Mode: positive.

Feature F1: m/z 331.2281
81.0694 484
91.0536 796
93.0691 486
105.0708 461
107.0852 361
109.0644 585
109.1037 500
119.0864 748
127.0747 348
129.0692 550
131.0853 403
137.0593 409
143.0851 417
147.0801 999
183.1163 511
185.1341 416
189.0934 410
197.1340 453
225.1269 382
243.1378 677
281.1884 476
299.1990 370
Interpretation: The ion is C21H31O3+. (p = 1.00). Retention 9.5 min.
Annotated peaks: 81.0694 C6H9+; 91.0536 C7H7+; 93.0691 C7H9+; 105.0708 C8H9+; 107.0852 C8H11+; 109.0644 C7H9O+; 119.0864 C9H11+; 127.0747 C7H11O2+; 129.0692 C10H9+; 131.0853 C10H11+; 137.0593 C8H9O2+; 143.0851 C11H11+; 147.0801 C10H11O+; 183.1163 C14H15+; 243.1378 C16H19O2+ (C5H12O lost); 281.1884 C20H25O+ (CH6O2 lost); 299.1990 C20H27O2+ (CH4O lost)

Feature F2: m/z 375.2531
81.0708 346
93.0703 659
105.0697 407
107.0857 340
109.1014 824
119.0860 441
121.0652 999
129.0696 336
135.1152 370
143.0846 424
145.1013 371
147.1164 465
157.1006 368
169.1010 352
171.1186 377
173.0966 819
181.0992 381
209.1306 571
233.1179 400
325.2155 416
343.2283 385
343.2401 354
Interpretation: The ion is C23H35O4+. (p = 0.98). Retention 9.5 min.
Possible structures for C23H34O4 [M+H]+ (probability): Rostafuroxin, CC12CCC(O)CC1CCC1C2CCC2(C)C(O)(c3ccoc3)CCC12O 23%; Calcitroate, C=C1C(=CC=C2CCCC3(C)C2CCC3C(C)CC(=O)O)CC(O)CC1O 6%; something else 71%
Annotated peaks: 81.0708 C6H9+; 93.0703 C7H9+; 105.0697 C8H9+; 107.0857 C8H11+; 109.1014 C8H13+; 119.0860 C9H11+; 121.0652 C8H9O+; 129.0696 C10H9+; 143.0846 C11H11+; 145.1013 C11H13+; 147.1164 C11H15+; 157.1006 C12H13+; 169.1010 C13H13+; 173.0966 C12H13O+; 233.1179 C14H17O3+; 325.2155 C22H29O2+ (CH6O2 lost); 343.2283 C22H31O3+ (CH4O lost)

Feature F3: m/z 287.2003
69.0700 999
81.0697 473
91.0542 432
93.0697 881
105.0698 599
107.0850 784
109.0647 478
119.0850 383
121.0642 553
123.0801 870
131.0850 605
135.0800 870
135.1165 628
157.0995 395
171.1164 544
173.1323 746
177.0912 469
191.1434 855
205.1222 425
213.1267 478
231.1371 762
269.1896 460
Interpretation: The ion is C19H27O2+. (p = 1.00). Retention 9.6 min.
Annotated peaks: 69.0700 C5H9+; 81.0697 C6H9+; 91.0542 C7H7+; 93.0697 C7H9+; 105.0698 C8H9+; 107.0850 C8H11+; 109.0647 C7H9O+; 119.0850 C9H11+; 121.0642 C8H9O+; 123.0801 C8H11O+; 131.0850 C10H11+; 135.0800 C9H11O+; 135.1165 C10H15+; 171.1164 C13H15+; 173.1323 C13H17+; 177.0912 C11H13O2+; 191.1434 C13H19O+ (C6H8O lost); 205.1222 C13H17O2+ (C6H10 lost); 213.1267 C15H17O+ (C4H10O lost); 231.1371 C15H19O2+ (C4H8 lost); 269.1896 C19H25O+ (H2O lost)

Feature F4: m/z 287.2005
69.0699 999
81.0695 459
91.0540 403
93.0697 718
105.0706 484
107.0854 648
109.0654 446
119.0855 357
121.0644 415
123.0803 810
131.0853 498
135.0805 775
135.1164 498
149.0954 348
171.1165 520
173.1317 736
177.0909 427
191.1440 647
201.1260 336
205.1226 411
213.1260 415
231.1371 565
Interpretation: The ion is C19H27O2+. (p = 1.00). Retention 9.6 min.
Annotated peaks: 69.0699 C5H9+; 81.0695 C6H9+; 91.0540 C7H7+; 93.0697 C7H9+; 105.0706 C8H9+; 107.0854 C8H11+; 109.0654 C7H9O+; 119.0855 C9H11+; 121.0644 C8H9O+; 123.0803 C8H11O+; 131.0853 C10H11+; 135.0805 C9H11O+; 135.1164 C10H15+; 149.0954 C10H13O+; 171.1165 C13H15+; 173.1317 C13H17+; 177.0909 C11H13O2+; 191.1440 C13H19O+ (C6H8O lost); 205.1226 C13H17O2+ (C6H10 lost); 231.1371 C15H19O2+ (C4H8 lost)

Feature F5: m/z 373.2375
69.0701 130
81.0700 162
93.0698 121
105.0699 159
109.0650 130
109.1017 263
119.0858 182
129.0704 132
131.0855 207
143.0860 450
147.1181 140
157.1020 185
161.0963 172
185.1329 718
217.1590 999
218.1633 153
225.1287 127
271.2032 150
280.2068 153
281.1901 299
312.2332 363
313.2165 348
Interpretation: The ion is C23H33O4+. (p = 0.98). Retention 9.6 min.
Annotated peaks: 69.0701 C5H9+; 81.0700 C6H9+; 93.0698 C7H9+; 105.0699 C8H9+; 109.0650 C7H9O+; 109.1017 C8H13+; 119.0858 C9H11+; 129.0704 C10H9+; 131.0855 C10H11+; 143.0860 C11H11+; 157.1020 C12H13+; 161.0963 C11H13O+; 185.1329 C14H17+; 217.1590 C15H21O+; 281.1901 C20H25O+ (C3H8O3 lost); 313.2165 C21H29O2+ (C2H4O2 lost)

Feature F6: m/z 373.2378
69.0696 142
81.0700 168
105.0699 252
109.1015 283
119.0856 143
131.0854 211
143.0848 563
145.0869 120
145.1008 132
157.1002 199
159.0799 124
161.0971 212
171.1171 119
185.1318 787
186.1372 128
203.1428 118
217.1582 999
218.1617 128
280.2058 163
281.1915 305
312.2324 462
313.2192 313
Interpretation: The ion is C23H33O4+. (p = 0.98). Retention 9.6 min.
Annotated peaks: 69.0696 C5H9+; 81.0700 C6H9+; 105.0699 C8H9+; 109.1015 C8H13+; 119.0856 C9H11+; 131.0854 C10H11+; 143.0848 C11H11+; 145.1008 C11H13+; 157.1002 C12H13+; 159.0799 C11H11O+; 161.0971 C11H13O+; 171.1171 C13H15+; 185.1318 C14H17+; 203.1428 C14H19O+; 217.1582 C15H21O+; 281.1915 C20H25O+ (C3H8O3 lost)

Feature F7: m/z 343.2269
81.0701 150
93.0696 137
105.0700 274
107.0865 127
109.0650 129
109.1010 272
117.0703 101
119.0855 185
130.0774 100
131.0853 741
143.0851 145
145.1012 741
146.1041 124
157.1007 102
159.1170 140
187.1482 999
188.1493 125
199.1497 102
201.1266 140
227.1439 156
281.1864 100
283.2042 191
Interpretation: The ion is C22H31O3+. Likely class: Prenol lipids. (p = 1.00). Retention 9.7 min.
Annotated peaks: 81.0701 C6H9+; 93.0696 C7H9+; 105.0700 C8H9+; 109.0650 C7H9O+; 109.1010 C8H13+; 117.0703 C9H9+; 119.0855 C9H11+; 130.0774 C10H10+•; 131.0853 C10H11+; 143.0851 C11H11+; 145.1012 C11H13+; 157.1007 C12H13+; 159.1170 C12H15+; 187.1482 C14H19+; 201.1266 C14H17O+; 227.1439 C16H19O+; 283.2042 C20H27O+ (C2H4O2 lost)

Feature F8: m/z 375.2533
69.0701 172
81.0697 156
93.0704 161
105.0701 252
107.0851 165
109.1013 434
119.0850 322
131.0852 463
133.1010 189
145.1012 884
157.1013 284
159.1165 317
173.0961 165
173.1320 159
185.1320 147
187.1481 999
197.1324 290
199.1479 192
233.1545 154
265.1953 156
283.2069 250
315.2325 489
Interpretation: The ion is C23H35O4+. (p = 0.99). Retention 9.7 min.
Annotated peaks: 69.0701 C5H9+; 81.0697 C6H9+; 93.0704 C7H9+; 105.0701 C8H9+; 107.0851 C8H11+; 109.1013 C8H13+; 119.0850 C9H11+; 131.0852 C10H11+; 133.1010 C10H13+; 145.1012 C11H13+; 157.1013 C12H13+; 159.1165 C12H15+; 173.0961 C12H13O+; 173.1320 C13H17+; 185.1320 C14H17+; 187.1481 C14H19+; 197.1324 C15H17+; 199.1479 C15H19+; 233.1545 C15H21O2+; 265.1953 C20H25+; 283.2069 C20H27O+ (C3H8O3 lost); 315.2325 C21H31O2+ (C2H4O2 lost)

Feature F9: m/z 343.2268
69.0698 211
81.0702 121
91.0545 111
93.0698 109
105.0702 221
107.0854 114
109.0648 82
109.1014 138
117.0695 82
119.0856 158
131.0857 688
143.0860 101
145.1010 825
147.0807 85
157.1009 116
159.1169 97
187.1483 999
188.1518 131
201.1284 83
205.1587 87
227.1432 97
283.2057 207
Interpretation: The ion is C22H31O3+. Likely class: Prenol lipids. (p = 1.00). Retention 9.7 min.
Annotated peaks: 69.0698 C5H9+; 81.0702 C6H9+; 91.0545 C7H7+; 93.0698 C7H9+; 105.0702 C8H9+; 107.0854 C8H11+; 109.0648 C7H9O+; 109.1014 C8H13+; 117.0695 C9H9+; 119.0856 C9H11+; 131.0857 C10H11+; 143.0860 C11H11+; 145.1010 C11H13+; 147.0807 C10H11O+; 157.1009 C12H13+; 159.1169 C12H15+; 187.1483 C14H19+; 201.1284 C14H17O+; 205.1587 C14H21O+; 227.1432 C16H19O+; 283.2057 C20H27O+ (C2H4O2 lost)

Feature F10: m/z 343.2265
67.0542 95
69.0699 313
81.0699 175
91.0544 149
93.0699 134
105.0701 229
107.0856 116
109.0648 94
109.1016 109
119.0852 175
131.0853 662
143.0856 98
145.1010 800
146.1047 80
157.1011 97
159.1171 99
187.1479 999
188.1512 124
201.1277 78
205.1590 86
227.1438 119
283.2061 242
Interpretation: The ion is C22H31O3+. Likely class: Prenol lipids. (p = 1.00). Retention 9.7 min.
Annotated peaks: 67.0542 C5H7+; 69.0699 C5H9+; 81.0699 C6H9+; 91.0544 C7H7+; 93.0699 C7H9+; 105.0701 C8H9+; 107.0856 C8H11+; 109.0648 C7H9O+; 109.1016 C8H13+; 119.0852 C9H11+; 131.0853 C10H11+; 143.0856 C11H11+; 145.1010 C11H13+; 157.1011 C12H13+; 159.1171 C12H15+; 187.1479 C14H19+; 201.1277 C14H17O+; 205.1590 C14H21O+; 227.1438 C16H19O+; 283.2061 C20H27O+ (C2H4O2 lost)

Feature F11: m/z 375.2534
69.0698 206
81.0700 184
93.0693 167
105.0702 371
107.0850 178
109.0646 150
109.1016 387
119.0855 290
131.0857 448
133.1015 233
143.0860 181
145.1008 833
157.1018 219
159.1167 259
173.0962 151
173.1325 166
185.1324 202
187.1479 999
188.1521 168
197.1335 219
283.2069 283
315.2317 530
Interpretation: The ion is C23H35O4+. (p = 0.99). Retention 9.8 min.
Annotated peaks: 69.0698 C5H9+; 81.0700 C6H9+; 93.0693 C7H9+; 105.0702 C8H9+; 107.0850 C8H11+; 109.0646 C7H9O+; 109.1016 C8H13+; 119.0855 C9H11+; 131.0857 C10H11+; 133.1015 C10H13+; 143.0860 C11H11+; 145.1008 C11H13+; 157.1018 C12H13+; 159.1167 C12H15+; 173.0962 C12H13O+; 173.1325 C13H17+; 185.1324 C14H17+; 187.1479 C14H19+; 197.1335 C15H17+; 283.2069 C20H27O+ (C3H8O3 lost); 315.2317 C21H31O2+ (C2H4O2 lost)

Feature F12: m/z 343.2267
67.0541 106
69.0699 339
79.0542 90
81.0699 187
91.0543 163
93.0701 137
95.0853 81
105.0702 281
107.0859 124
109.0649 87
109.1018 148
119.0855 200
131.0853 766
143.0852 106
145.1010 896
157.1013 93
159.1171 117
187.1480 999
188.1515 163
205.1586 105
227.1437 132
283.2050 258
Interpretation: The ion is C22H31O3+. Likely class: Prenol lipids. (p = 1.00). Retention 9.8 min.
Annotated peaks: 67.0541 C5H7+; 69.0699 C5H9+; 79.0542 C6H7+; 81.0699 C6H9+; 91.0543 C7H7+; 93.0701 C7H9+; 95.0853 C7H11+; 105.0702 C8H9+; 107.0859 C8H11+; 109.0649 C7H9O+; 109.1018 C8H13+; 119.0855 C9H11+; 131.0853 C10H11+; 143.0852 C11H11+; 145.1010 C11H13+; 157.1013 C12H13+; 159.1171 C12H15+; 187.1480 C14H19+; 205.1586 C14H21O+; 227.1437 C16H19O+; 283.2050 C20H27O+ (C2H4O2 lost)

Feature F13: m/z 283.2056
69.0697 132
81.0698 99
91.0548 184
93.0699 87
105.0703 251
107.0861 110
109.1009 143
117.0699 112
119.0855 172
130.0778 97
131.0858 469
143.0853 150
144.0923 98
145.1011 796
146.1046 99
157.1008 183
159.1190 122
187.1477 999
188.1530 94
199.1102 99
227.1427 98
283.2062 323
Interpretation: The ion is C20H27O+. (p = 0.95). Retention 9.8 min.
Annotated peaks: 69.0697 C5H9+; 81.0698 C6H9+; 91.0548 C7H7+; 93.0699 C7H9+; 105.0703 C8H9+; 107.0861 C8H11+; 109.1009 C8H13+; 117.0699 C9H9+; 119.0855 C9H11+; 131.0858 C10H11+; 143.0853 C11H11+; 145.1011 C11H13+; 157.1008 C12H13+; 187.1477 C14H19+ (C6H8O lost); 227.1427 C16H19O+ (C4H8 lost); 283.2062 precursor

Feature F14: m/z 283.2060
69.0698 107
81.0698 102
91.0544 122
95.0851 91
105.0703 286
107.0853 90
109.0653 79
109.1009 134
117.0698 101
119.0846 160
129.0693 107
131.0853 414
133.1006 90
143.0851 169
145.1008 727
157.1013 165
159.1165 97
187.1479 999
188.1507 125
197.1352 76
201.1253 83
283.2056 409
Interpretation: The ion is C20H27O+. (p = 0.95). Retention 9.8 min.
Annotated peaks: 69.0698 C5H9+; 81.0698 C6H9+; 91.0544 C7H7+; 95.0851 C7H11+; 105.0703 C8H9+; 107.0853 C8H11+; 109.0653 C7H9O+; 109.1009 C8H13+; 117.0698 C9H9+; 119.0846 C9H11+; 129.0693 C10H9+; 131.0853 C10H11+; 133.1006 C10H13+; 143.0851 C11H11+; 145.1008 C11H13+; 157.1013 C12H13+; 159.1165 C12H15+; 187.1479 C14H19+ (C6H8O lost); 283.2056 precursor

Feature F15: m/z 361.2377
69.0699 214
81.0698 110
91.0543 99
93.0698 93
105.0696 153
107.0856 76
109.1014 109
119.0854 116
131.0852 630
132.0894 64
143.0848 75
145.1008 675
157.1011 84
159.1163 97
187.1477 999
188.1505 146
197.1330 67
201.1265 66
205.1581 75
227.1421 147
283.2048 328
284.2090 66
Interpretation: The ion is C22H33O4+. Likely class: Prenol lipids. (p = 1.00). Retention 9.8 min.
Annotated peaks: 69.0699 C5H9+; 81.0698 C6H9+; 91.0543 C7H7+; 93.0698 C7H9+; 105.0696 C8H9+; 107.0856 C8H11+; 109.1014 C8H13+; 119.0854 C9H11+; 131.0852 C10H11+; 143.0848 C11H11+; 145.1008 C11H13+; 157.1011 C12H13+; 159.1163 C12H15+; 187.1477 C14H19+; 197.1330 C15H17+; 201.1265 C14H17O+; 205.1581 C14H21O+; 227.1421 C16H19O+; 283.2048 C20H27O+ (C2H6O3 lost)

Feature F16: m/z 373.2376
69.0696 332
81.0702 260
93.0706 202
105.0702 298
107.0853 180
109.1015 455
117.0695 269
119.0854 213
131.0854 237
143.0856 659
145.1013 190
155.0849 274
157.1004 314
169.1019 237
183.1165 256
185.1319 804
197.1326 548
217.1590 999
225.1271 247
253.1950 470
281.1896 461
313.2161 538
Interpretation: The ion is C23H33O4+. (p = 0.98). Retention 9.8 min.
Annotated peaks: 69.0696 C5H9+; 81.0702 C6H9+; 93.0706 C7H9+; 105.0702 C8H9+; 107.0853 C8H11+; 109.1015 C8H13+; 117.0695 C9H9+; 119.0854 C9H11+; 131.0854 C10H11+; 143.0856 C11H11+; 145.1013 C11H13+; 155.0849 C12H11+; 157.1004 C12H13+; 169.1019 C13H13+; 183.1165 C14H15+; 185.1319 C14H17+; 197.1326 C15H17+; 217.1590 C15H21O+; 225.1271 C16H17O+; 253.1950 C19H25+; 281.1896 C20H25O+ (C3H8O3 lost); 313.2161 C21H29O2+ (C2H4O2 lost)

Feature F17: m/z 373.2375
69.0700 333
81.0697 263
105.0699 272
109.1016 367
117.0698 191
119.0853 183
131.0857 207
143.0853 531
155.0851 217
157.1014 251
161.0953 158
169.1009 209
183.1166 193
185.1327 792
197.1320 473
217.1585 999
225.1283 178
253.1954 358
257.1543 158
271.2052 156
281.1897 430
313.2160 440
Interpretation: The ion is C23H33O4+. (p = 0.98). Retention 9.8 min.
Annotated peaks: 69.0700 C5H9+; 81.0697 C6H9+; 105.0699 C8H9+; 109.1016 C8H13+; 117.0698 C9H9+; 119.0853 C9H11+; 131.0857 C10H11+; 143.0853 C11H11+; 155.0851 C12H11+; 157.1014 C12H13+; 161.0953 C11H13O+; 169.1009 C13H13+; 183.1166 C14H15+; 185.1327 C14H17+; 197.1320 C15H17+; 217.1585 C15H21O+; 225.1283 C16H17O+; 253.1954 C19H25+; 257.1543 C17H21O2+; 271.2052 C19H27O+; 281.1897 C20H25O+ (C3H8O3 lost); 313.2160 C21H29O2+ (C2H4O2 lost)

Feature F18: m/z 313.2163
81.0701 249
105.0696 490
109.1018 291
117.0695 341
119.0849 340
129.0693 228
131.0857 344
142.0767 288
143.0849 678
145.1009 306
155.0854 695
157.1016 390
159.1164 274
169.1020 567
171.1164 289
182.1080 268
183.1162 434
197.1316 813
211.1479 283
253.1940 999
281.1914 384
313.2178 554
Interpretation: The ion is C21H29O2+. (p = 1.00) Co-elutes with F16, which gives this ion as a fragment: possibly formed in the source. Retention 9.8 min.
Annotated peaks: 81.0701 C6H9+; 105.0696 C8H9+; 109.1018 C8H13+; 117.0695 C9H9+; 119.0849 C9H11+; 129.0693 C10H9+; 131.0857 C10H11+; 142.0767 C11H10+•; 143.0849 C11H11+; 145.1009 C11H13+; 155.0854 C12H11+; 157.1016 C12H13+; 159.1164 C12H15+; 169.1020 C13H13+; 171.1164 C13H15+; 182.1080 C14H14+•; 183.1162 C14H15+; 197.1316 C15H17+; 211.1479 C16H19+; 253.1940 C19H25+ (C2H4O2 lost); 281.1914 C20H25O+ (CH4O lost); 313.2178 precursor

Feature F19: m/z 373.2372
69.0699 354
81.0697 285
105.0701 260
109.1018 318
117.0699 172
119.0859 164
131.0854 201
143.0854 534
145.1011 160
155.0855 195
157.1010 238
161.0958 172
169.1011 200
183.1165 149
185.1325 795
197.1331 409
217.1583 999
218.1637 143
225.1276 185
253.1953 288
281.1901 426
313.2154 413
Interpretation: The ion is C23H33O4+. (p = 0.98). Retention 9.8 min.
Annotated peaks: 69.0699 C5H9+; 81.0697 C6H9+; 105.0701 C8H9+; 109.1018 C8H13+; 117.0699 C9H9+; 119.0859 C9H11+; 131.0854 C10H11+; 143.0854 C11H11+; 145.1011 C11H13+; 155.0855 C12H11+; 157.1010 C12H13+; 161.0958 C11H13O+; 169.1011 C13H13+; 183.1165 C14H15+; 185.1325 C14H17+; 197.1331 C15H17+; 217.1583 C15H21O+; 225.1276 C16H17O+; 253.1953 C19H25+; 281.1901 C20H25O+ (C3H8O3 lost); 313.2154 C21H29O2+ (C2H4O2 lost)

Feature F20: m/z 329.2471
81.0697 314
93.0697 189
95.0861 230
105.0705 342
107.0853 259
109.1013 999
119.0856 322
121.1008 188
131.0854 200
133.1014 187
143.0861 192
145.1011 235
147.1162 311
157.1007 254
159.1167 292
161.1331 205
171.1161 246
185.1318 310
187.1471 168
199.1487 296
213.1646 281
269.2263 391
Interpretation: The ion is C22H33O2+. (p = 1.00). Retention 9.9 min.
Annotated peaks: 81.0697 C6H9+; 93.0697 C7H9+; 95.0861 C7H11+; 105.0705 C8H9+; 107.0853 C8H11+; 109.1013 C8H13+; 119.0856 C9H11+; 121.1008 C9H13+; 131.0854 C10H11+; 133.1014 C10H13+; 143.0861 C11H11+; 145.1011 C11H13+; 147.1162 C11H15+; 157.1007 C12H13+; 159.1167 C12H15+; 161.1331 C12H17+; 171.1161 C13H15+; 185.1318 C14H17+; 187.1471 C14H19+; 199.1487 C15H19+; 213.1646 C16H21+; 269.2263 C20H29+ (C2H4O2 lost)

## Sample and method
Organism: Dictyotales
Instrument: UHPLC-ESI-MS qTof
Preparation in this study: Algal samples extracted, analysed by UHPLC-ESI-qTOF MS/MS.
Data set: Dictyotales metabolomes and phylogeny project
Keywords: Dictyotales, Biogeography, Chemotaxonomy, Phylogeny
